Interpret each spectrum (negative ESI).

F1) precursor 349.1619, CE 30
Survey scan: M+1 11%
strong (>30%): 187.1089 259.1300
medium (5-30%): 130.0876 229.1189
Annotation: The ion is C14H25N2O8-. Class: Carboxylic acids and derivatives. Estimated probability 1.00. It comes off at 2.5 min.
Peak assignments: m/z 259.1300 C11H19N2O5-; m/z 229.1189 C10H17N2O4-; m/z 187.1089 C8H15N2O3-; m/z 130.0876 C6H12NO2-

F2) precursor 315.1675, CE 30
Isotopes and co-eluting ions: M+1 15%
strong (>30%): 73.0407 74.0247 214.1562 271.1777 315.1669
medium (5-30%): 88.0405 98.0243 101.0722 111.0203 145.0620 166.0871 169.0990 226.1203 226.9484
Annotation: Ion C13H23N4O5-, likely [M-H]- of C13H24N4O5; structure open. Class: Polypeptides. Estimated probability 0.98. It comes off at 2.4 min.
Peak assignments: m/z 315.1669 C13H23N4O5- precursor; m/z 271.1777 C12H23N4O3-; m/z 226.1203 C10H16N3O3-; m/z 214.1562 C10H20N3O2-; m/z 169.0990 C8H13N2O2-; m/z 166.0871 C9H12NO2-; m/z 145.0620 C5H9N2O3-; m/z 111.0203 C4H3N2O2-; m/z 101.0722 C4H9N2O-; m/z 98.0243 C4H4NO2-; m/z 88.0405 C3H6NO2-; m/z 74.0247 C2H4NO2-; m/z 73.0407 C2H5N2O-

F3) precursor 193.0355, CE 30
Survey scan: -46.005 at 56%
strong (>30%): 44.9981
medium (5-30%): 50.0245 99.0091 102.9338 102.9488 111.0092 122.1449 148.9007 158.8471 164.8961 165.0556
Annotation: The ion is C6H9O7-. Estimated probability 1.00. It comes off at 2.5 min.
Peak assignments: m/z 111.0092 C5H3O3-; m/z 99.0091 C4H3O3-; m/z 44.9981 CHO2-

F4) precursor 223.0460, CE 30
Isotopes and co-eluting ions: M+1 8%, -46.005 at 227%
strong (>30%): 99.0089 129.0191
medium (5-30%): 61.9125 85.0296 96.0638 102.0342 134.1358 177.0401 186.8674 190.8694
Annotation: The ion is C7H11O8-. Estimated probability 1.00. It comes off at 2.5 min.
Peak assignments: m/z 177.0401 C6H9O6-; m/z 129.0191 C5H5O4-; m/z 99.0089 C4H3O3-; m/z 85.0296 C4H5O2-

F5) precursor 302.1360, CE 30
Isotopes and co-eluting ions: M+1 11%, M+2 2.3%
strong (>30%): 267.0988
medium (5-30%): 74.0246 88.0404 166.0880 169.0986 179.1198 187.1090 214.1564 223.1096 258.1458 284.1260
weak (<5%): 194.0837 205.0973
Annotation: Ion C12H20N3O6-, likely [M-H]- of C12H21N3O6; structure open. Class: Polypeptides. Estimated probability 1.00. It comes off at 2.4 min.
Peak assignments: m/z 284.1260 C12H18N3O5-; m/z 267.0988 C12H15N2O5-; m/z 258.1458 C11H20N3O4-; m/z 223.1096 C11H15N2O3-; m/z 214.1564 C10H20N3O2-; m/z 205.0973 C11H13N2O2-; m/z 187.1090 C8H15N2O3-; m/z 179.1198 C10H15N2O-; m/z 169.0986 C8H13N2O2-; m/z 166.0880 C9H12NO2-; m/z 88.0404 C3H6NO2-; m/z 74.0246 C2H4NO2-
Candidates for C12H21N3O6 [M-H]-, with the chance of each: Asp-Leu-Gly, CC(C)CC(NC(=O)C(N)CC(=O)O)C(=O)NCC(=O)O, p=16%; Asp-Ile-Gly, CCC(C)C(NC(=O)C(N)CC(=O)O)C(=O)NCC(=O)O, p=7%; not listed, p=77%

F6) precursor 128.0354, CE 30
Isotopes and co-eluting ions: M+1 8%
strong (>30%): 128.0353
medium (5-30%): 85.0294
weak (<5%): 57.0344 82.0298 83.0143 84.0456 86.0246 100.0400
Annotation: The ion is C5H6NO3-. Possibly formed in the source. Estimated probability 1.00. It comes off at 2.5 min.
Peak assignments: m/z 128.0353 C5H6NO3- precursor; m/z 100.0400 C4H6NO2-; m/z 86.0246 C3H4NO2-; m/z 85.0294 C4H5O2-; m/z 84.0456 C4H6NO-; m/z 83.0143 C4H3O2-; m/z 82.0298 C4H4NO-; m/z 57.0344 C3H5O-

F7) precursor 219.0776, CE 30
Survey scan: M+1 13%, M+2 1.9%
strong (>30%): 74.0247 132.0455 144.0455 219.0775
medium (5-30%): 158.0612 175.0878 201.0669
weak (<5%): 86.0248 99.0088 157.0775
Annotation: The ion is C11H11N2O3-. Estimated probability 1.00. It comes off at 2.6 min.
Peak assignments: m/z 219.0775 C11H11N2O3- precursor; m/z 201.0669 C11H9N2O2-; m/z 175.0878 C10H11N2O-; m/z 158.0612 C10H8NO-; m/z 157.0775 C10H9N2-; m/z 144.0455 C9H6NO-; m/z 132.0455 C8H6NO-; m/z 99.0088 C4H3O3-; m/z 86.0248 C3H4NO2-; m/z 74.0247 C2H4NO2-

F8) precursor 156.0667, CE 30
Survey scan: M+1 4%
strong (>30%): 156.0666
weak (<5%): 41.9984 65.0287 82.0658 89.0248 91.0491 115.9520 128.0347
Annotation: Ion C7H10NO3-, likely [M-H]- of C7H11NO3; structure open. Estimated probability 0.95. It comes off at 2.5 min.
Peak assignments: m/z 156.0666 C7H10NO3- precursor; m/z 128.0347 C5H6NO3-; m/z 89.0248 C3H5O3-; m/z 82.0658 C5H8N-; m/z 41.9984 CNO-
Candidates for C7H11NO3 [M-H]-, with the chance of each: Ethadione, CCN1C(=O)OC(C)(C)C1=O, p=19%; not listed, p=81%

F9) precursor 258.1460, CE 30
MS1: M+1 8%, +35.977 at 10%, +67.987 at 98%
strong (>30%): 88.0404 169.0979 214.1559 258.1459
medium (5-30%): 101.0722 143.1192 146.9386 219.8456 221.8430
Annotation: The ion is C11H20N3O4-. Estimated probability 1.00. It comes off at 2.4 min.
Peak assignments: m/z 258.1459 C11H20N3O4- precursor; m/z 214.1559 C10H20N3O2-; m/z 169.0979 C8H13N2O2-; m/z 143.1192 C7H15N2O-; m/z 101.0722 C4H9N2O-; m/z 88.0404 C3H6NO2-

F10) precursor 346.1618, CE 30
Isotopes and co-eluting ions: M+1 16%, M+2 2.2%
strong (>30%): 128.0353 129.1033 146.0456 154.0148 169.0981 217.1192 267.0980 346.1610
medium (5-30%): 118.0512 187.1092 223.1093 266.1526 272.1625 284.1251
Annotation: Ion C14H24N3O7-, likely [M-H]- of C14H25N3O7; structure open. Class: Polypeptides. Estimated probability 0.98. It comes off at 2.4 min.
Peak assignments: m/z 346.1610 C14H24N3O7- precursor; m/z 284.1251 C12H18N3O5-; m/z 267.0980 C12H15N2O5-; m/z 223.1093 C11H15N2O3-; m/z 217.1192 C9H17N2O4-; m/z 187.1092 C8H15N2O3-; m/z 169.0981 C8H13N2O2-; m/z 154.0148 C6H4NO4-; m/z 146.0456 C5H8NO4-; m/z 129.1033 C6H13N2O-; m/z 128.0353 C5H6NO3-; m/z 118.0512 C4H8NO3-

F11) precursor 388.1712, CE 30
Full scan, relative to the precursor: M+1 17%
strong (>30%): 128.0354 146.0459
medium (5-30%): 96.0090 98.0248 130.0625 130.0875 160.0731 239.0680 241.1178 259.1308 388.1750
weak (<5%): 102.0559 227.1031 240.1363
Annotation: Ion C16H26N3O8-, likely [M-H]- of C16H27N3O8; structure open. Estimated probability 0.98. It comes off at 2.4 min.
Peak assignments: m/z 388.1750 C16H26N3O8- precursor; m/z 259.1308 C11H19N2O5-; m/z 239.0680 C10H11N2O5-; m/z 227.1031 C10H15N2O4-; m/z 160.0731 C5H10N3O3-; m/z 146.0459 C5H8NO4-; m/z 130.0875 C6H12NO2-; m/z 130.0625 C4H8N3O2-; m/z 128.0354 C5H6NO3-; m/z 102.0559 C4H8NO2-; m/z 98.0248 C4H4NO2-; m/z 96.0090 C4H2NO2-

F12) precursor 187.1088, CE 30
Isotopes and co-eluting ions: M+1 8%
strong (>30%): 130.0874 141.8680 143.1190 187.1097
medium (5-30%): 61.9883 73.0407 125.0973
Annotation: The ion is C8H15N2O3-. Class: Carboxylic acids and derivatives. Possibly formed in the source. Estimated probability 1.00. It comes off at 2.4 min.
Peak assignments: m/z 187.1097 C8H15N2O3- precursor; m/z 143.1190 C7H15N2O-; m/z 130.0874 C6H12NO2-; m/z 73.0407 C2H5N2O-

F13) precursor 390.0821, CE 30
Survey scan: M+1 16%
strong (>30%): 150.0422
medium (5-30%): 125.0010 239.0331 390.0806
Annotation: Ion C12H17N5O8P-, likely [M-H]- of C12H18N5O8P; structure open. Class: Purine nucleotides. Estimated probability 0.99. It comes off at 2.5 min.
Peak assignments: m/z 390.0806 C12H17N5O8P- precursor; m/z 150.0422 C5H4N5O-; m/z 125.0010 C2H6O4P-
Candidates for C12H18N5O8P [M-H]-, with the chance of each: CCOP(=O)(O)OC1C(CO)OC(n2cnc3c(=O)[nH]c(N)nc32)C1O, p=15%; not listed, p=85%

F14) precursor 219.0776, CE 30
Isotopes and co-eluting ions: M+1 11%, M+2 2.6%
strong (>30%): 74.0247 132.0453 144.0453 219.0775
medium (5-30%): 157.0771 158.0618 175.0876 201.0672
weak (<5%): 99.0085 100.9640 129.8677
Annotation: The ion is C11H11N2O3-. Class: Indoles and derivatives. Estimated probability 1.00. It comes off at 2.4 min.
Peak assignments: m/z 219.0775 C11H11N2O3- precursor; m/z 201.0672 C11H9N2O2-; m/z 175.0876 C10H11N2O-; m/z 158.0618 C10H8NO-; m/z 157.0771 C10H9N2-; m/z 144.0453 C9H6NO-; m/z 132.0453 C8H6NO-; m/z 99.0085 C4H3O3-; m/z 74.0247 C2H4NO2-

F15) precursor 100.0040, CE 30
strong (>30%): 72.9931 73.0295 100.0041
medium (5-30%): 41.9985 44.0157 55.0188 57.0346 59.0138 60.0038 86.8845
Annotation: Ion C3H2NO3-, likely [M-H]- of C3H3NO3; structure open. Estimated probability 0.98. It comes off at 2.5 min.
Peak assignments: m/z 100.0041 C3H2NO3- precursor; m/z 72.9931 C2HO3-; m/z 41.9985 CNO-
Candidates for C3H3NO3 [M-H]-, with the chance of each: 2-cyano-2-hydroxyacetic acid, N#CC(O)C(=O)O (in silico), p=15%; [C-]#[N+]C(O)C(=O)O (in silico), p=5%; not listed, p=80%

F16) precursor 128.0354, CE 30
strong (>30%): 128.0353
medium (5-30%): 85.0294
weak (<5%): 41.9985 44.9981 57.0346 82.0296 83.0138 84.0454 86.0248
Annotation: The ion is C5H6NO3-. Possibly formed in the source. Estimated probability 1.00. It comes off at 2.4 min.
Peak assignments: m/z 128.0353 C5H6NO3- precursor; m/z 86.0248 C3H4NO2-; m/z 85.0294 C4H5O2-; m/z 84.0454 C4H6NO-; m/z 83.0138 C4H3O2-; m/z 82.0296 C4H4NO-; m/z 57.0346 C3H5O-; m/z 44.9981 CHO2-; m/z 41.9985 CNO-

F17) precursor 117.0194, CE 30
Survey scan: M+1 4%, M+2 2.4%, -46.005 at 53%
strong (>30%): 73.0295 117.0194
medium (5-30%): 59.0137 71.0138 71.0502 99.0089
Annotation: The ion is C4H5O4-. Estimated probability 1.00. It comes off at 2.4 min.
Peak assignments: m/z 117.0194 C4H5O4- precursor; m/z 99.0089 C4H3O3-; m/z 73.0295 C3H5O2-; m/z 71.0138 C3H3O2-; m/z 59.0137 C2H3O2-

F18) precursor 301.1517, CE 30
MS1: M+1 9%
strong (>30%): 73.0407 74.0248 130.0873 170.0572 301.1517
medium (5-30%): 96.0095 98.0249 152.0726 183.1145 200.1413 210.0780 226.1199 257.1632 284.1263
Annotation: The ion is C12H21N4O5-. Estimated probability 1.00. It comes off at 2.5 min.
Peak assignments: m/z 301.1517 C12H21N4O5- precursor; m/z 226.1199 C10H16N3O3-; m/z 210.0780 C10H12NO4-; m/z 200.1413 C9H18N3O2-; m/z 183.1145 C9H15N2O2-; m/z 170.0572 C6H8N3O3-; m/z 152.0726 C8H10NO2-; m/z 130.0873 C6H12NO2-; m/z 98.0249 C4H4NO2-; m/z 96.0095 C4H2NO2-; m/z 74.0248 C2H4NO2-; m/z 73.0407 C2H5N2O-

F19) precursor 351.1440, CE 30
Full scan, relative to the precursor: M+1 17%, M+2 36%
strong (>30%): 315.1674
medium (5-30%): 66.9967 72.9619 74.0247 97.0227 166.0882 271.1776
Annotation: Ion C13H24ClN4O5-, likely [M+Cl]- of C13H24N4O5; structure open. Class: Polypeptides. Estimated probability 0.96. It comes off at 2.5 min.
Peak assignments: m/z 315.1674 C13H23N4O5-; m/z 271.1776 C12H23N4O3-; m/z 166.0882 C9H12NO2-; m/z 74.0247 C2H4NO2-

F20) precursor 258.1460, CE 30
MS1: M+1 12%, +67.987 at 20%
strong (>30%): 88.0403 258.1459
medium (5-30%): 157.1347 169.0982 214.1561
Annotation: The ion is C11H20N3O4-. Estimated probability 1.00. It comes off at 2.5 min.
Peak assignments: m/z 258.1459 C11H20N3O4- precursor; m/z 214.1561 C10H20N3O2-; m/z 169.0982 C8H13N2O2-; m/z 157.1347 C8H17N2O-; m/z 88.0403 C3H6NO2-

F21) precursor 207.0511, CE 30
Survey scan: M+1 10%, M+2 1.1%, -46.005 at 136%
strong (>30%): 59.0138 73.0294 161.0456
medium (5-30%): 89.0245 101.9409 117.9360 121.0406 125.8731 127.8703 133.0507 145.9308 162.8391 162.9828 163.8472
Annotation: The ion is C7H11O7-. Estimated probability 1.00. It comes off at 2.4 min.
Peak assignments: m/z 161.0456 C6H9O5-; m/z 133.0507 C5H9O4-; m/z 89.0245 C3H5O3-; m/z 73.0294 C3H5O2-; m/z 59.0138 C2H3O2-

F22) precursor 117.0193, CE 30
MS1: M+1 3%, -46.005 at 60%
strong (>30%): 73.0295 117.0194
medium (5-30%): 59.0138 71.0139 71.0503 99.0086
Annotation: The ion is C4H5O4-. Estimated probability 1.00. It comes off at 2.5 min.
Peak assignments: m/z 117.0194 C4H5O4- precursor; m/z 99.0086 C4H3O3-; m/z 73.0295 C3H5O2-; m/z 71.0139 C3H3O2-; m/z 59.0138 C2H3O2-

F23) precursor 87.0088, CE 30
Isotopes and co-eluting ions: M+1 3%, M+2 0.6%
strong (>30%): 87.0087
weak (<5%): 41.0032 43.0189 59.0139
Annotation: The ion is C3H3O3-. Estimated probability 1.00. It comes off at 2.5 min.
Peak assignments: m/z 87.0087 C3H3O3- precursor; m/z 59.0139 C2H3O2-; m/z 43.0189 C2H3O-; m/z 41.0032 C2HO-

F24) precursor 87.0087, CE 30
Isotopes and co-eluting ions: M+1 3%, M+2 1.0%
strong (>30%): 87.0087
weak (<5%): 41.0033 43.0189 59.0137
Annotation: The ion is C3H3O3-. Estimated probability 1.00. It comes off at 2.5 min.
Peak assignments: m/z 87.0087 C3H3O3- precursor; m/z 59.0137 C2H3O2-; m/z 43.0189 C2H3O-; m/z 41.0033 C2HO-

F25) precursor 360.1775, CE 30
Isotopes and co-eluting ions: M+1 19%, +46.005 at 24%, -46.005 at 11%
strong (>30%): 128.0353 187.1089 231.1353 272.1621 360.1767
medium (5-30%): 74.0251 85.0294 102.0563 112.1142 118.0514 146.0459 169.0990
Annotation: The ion is C15H26N3O7-. Class: Polypeptides. Estimated probability 1.00. It comes off at 2.5 min.
Peak assignments: m/z 360.1767 C15H26N3O7- precursor; m/z 272.1621 C12H22N3O4-; m/z 231.1353 C10H19N2O4-; m/z 187.1089 C8H15N2O3-; m/z 169.0990 C8H13N2O2-; m/z 146.0459 C5H8NO4-; m/z 128.0353 C5H6NO3-; m/z 118.0514 C4H8NO3-; m/z 102.0563 C4H8NO2-; m/z 85.0294 C4H5O2-; m/z 74.0251 C2H4NO2-

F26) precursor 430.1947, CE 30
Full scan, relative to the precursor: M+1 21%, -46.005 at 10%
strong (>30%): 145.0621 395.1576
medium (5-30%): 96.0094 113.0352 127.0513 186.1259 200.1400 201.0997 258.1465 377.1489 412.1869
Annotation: The ion is C17H28N5O8-. Class: Polypeptides. Estimated probability 0.99. It comes off at 2.5 min.
Peak assignments: m/z 395.1576 C17H23N4O7-; m/z 258.1465 C11H20N3O4-; m/z 201.0997 C7H13N4O3-; m/z 200.1400 C9H18N3O2-; m/z 145.0621 C5H9N2O3-; m/z 127.0513 C5H7N2O2-; m/z 113.0352 C4H5N2O2-; m/z 96.0094 C4H2NO2-

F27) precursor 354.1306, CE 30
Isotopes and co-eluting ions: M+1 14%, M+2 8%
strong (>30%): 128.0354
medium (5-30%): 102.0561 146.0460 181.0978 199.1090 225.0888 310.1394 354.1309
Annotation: Ion C15H20N3O7-, likely [M-H]- of C15H21N3O7; structure open. Estimated probability 1.00. It comes off at 2.5 min.
Peak assignments: m/z 354.1309 C15H20N3O7- precursor; m/z 225.0888 C10H13N2O4-; m/z 199.1090 C9H15N2O3-; m/z 181.0978 C9H13N2O2-; m/z 146.0460 C5H8NO4-; m/z 128.0354 C5H6NO3-; m/z 102.0561 C4H8NO2-
Candidates for C15H21N3O7 [M-H]-, with the chance of each: O=C(O)CCC(NC(=O)C1CCCN1C(=O)C1CCC(=O)N1)C(=O)O (in silico), p=23%; not listed, p=77%

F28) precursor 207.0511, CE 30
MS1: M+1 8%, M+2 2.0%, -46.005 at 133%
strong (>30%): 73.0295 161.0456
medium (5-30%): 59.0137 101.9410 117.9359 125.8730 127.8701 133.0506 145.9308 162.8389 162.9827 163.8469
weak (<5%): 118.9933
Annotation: The ion is C7H11O7-. Estimated probability 1.00. It comes off at 2.5 min.
Peak assignments: m/z 161.0456 C6H9O5-; m/z 133.0506 C5H9O4-; m/z 73.0295 C3H5O2-; m/z 59.0137 C2H3O2-

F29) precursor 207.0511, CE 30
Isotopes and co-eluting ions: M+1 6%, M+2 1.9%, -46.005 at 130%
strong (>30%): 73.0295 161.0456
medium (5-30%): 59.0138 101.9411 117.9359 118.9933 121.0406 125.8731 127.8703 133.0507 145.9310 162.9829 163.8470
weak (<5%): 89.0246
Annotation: The ion is C7H11O7-. Estimated probability 1.00. It comes off at 2.5 min.
Peak assignments: m/z 161.0456 C6H9O5-; m/z 133.0507 C5H9O4-; m/z 89.0246 C3H5O3-; m/z 73.0295 C3H5O2-; m/z 59.0138 C2H3O2-

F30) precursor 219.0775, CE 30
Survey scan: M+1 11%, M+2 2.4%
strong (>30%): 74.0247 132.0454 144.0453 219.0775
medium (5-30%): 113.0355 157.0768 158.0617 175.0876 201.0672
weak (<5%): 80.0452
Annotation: The ion is C11H11N2O3-. Class: Indoles and derivatives. Estimated probability 1.00. It comes off at 2.5 min.
Peak assignments: m/z 219.0775 C11H11N2O3- precursor; m/z 201.0672 C11H9N2O2-; m/z 175.0876 C10H11N2O-; m/z 158.0617 C10H8NO-; m/z 157.0768 C10H9N2-; m/z 144.0453 C9H6NO-; m/z 132.0454 C8H6NO-; m/z 113.0355 C4H5N2O2-; m/z 74.0247 C2H4NO2-

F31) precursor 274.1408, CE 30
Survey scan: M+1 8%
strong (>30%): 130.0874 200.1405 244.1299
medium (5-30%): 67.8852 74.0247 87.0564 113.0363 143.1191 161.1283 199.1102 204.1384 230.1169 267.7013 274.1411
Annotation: The ion is C11H20N3O5-. Class: Carboxylic acids and derivatives. Estimated probability 1.00. It comes off at 2.5 min.
Peak assignments: m/z 274.1411 C11H20N3O5- precursor; m/z 244.1299 C10H18N3O4-; m/z 200.1405 C9H18N3O2-; m/z 143.1191 C7H15N2O-; m/z 130.0874 C6H12NO2-; m/z 113.0363 C4H5N2O2-; m/z 87.0564 C3H7N2O-; m/z 74.0247 C2H4NO2-

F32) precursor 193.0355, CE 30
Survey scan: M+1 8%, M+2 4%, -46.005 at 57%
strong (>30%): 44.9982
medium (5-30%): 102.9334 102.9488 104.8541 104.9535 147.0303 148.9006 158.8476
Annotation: The ion is C6H9O7-. Estimated probability 1.00. It comes off at 2.4 min.
Peak assignments: m/z 147.0303 C5H7O5-; m/z 44.9982 CHO2-

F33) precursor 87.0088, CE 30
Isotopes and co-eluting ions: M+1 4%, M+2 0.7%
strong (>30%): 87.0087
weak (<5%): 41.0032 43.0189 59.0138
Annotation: The ion is C3H3O3-. Estimated probability 1.00. It comes off at 2.4 min.
Peak assignments: m/z 87.0087 C3H3O3- precursor; m/z 59.0138 C2H3O2-; m/z 43.0189 C2H3O-; m/z 41.0032 C2HO-

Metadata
Species: Lacticaseibacillus casei
Mass spectrometer: Thermo Orbitrap Exploris 120
Preparation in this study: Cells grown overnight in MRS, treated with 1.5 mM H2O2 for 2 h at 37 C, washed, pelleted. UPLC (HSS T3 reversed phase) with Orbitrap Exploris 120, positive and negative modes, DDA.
Run details: method: negative ion mode, reversed phase; material: bacterial cells; dose: 1.5 mM; treatment: hydrogen peroxide oxidative stress; time: 2 hours; medium: MRS; genotype: wild type
Data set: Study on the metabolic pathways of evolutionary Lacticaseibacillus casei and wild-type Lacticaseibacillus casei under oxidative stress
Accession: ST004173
